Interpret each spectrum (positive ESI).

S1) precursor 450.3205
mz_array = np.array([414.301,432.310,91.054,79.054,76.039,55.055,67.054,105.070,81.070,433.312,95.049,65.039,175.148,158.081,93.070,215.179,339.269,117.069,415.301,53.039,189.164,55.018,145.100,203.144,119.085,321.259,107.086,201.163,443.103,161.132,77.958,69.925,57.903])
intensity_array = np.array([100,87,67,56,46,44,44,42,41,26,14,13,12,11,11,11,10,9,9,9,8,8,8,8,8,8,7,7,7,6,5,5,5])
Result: The ion is C26H44NO5+. Class: Steroids and steroid derivatives. Eluted at 10.1 min.
Fragment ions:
- 53.039 C4H5+
- 55.018 C3H3O+
- 55.055 C4H7+
- 65.039 C5H5+
- 67.054 C5H7+
- 76.039 C2H6NO2+
- 79.054 C6H7+
- 81.070 C6H9+
- 91.054 C7H7+
- 93.070 C7H9+
- 95.049 C6H7O+
- 105.070 C8H9+
- 107.086 C8H11+
- 117.069 C9H9+
- 119.085 C9H11+
- 158.081 C7H12NO3+
- 161.132 C12H17+
- 175.148 C13H19+
- 189.164 C14H21+
- 201.163 C15H21+
- 215.179 C16H23+
- 339.269 C24H35O+
- 414.301 C26H40NO3+
- 432.310 C26H42NO4+

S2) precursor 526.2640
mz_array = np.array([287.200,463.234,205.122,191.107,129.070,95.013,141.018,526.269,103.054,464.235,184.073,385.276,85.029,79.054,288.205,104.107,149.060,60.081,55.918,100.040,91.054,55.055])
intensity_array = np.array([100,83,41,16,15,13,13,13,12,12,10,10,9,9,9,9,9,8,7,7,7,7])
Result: Ion C26H40NO10+, likely [M+NH4]+ of C26H36O10; structure open. Eluted at 10.2 min.
Fragment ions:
- 55.055 C4H7+
- 79.054 C6H7+
- 85.029 C4H5O2+
- 91.054 C7H7+
- 95.013 C5H3O2+
- 103.054 C8H7+
- 129.070 C10H9+
- 141.018 C6H5O4+
- 149.060 C9H9O2+
- 191.107 C12H15O2+
- 205.122 C13H17O2+
- 287.200 C19H27O2+
- 463.234 C25H35O8+
- 526.269 C26H40NO10+ precursor

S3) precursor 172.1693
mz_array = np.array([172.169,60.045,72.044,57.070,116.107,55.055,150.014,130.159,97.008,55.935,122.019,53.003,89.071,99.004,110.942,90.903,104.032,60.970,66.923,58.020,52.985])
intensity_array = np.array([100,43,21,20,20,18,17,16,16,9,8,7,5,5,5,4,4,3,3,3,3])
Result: Ion C10H22NO+, likely [M+H]+ of C10H21NO; structure open. Eluted at 10.4 min.
Fragment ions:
- 55.055 C4H7+
- 57.070 C4H9+
- 60.045 C2H6NO+
- 72.044 C3H6NO+
- 116.107 C6H14NO+
- 130.159 C8H20N+
- 172.169 C10H22NO+ precursor

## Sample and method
Organism or sample type: Homo sapiens
Mass spectrometer: Q Exactive
Study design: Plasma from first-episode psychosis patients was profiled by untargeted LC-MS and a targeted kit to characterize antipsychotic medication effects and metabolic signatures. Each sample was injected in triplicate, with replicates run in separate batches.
Material: plasma
Clinical group: first episode psychosis
Project: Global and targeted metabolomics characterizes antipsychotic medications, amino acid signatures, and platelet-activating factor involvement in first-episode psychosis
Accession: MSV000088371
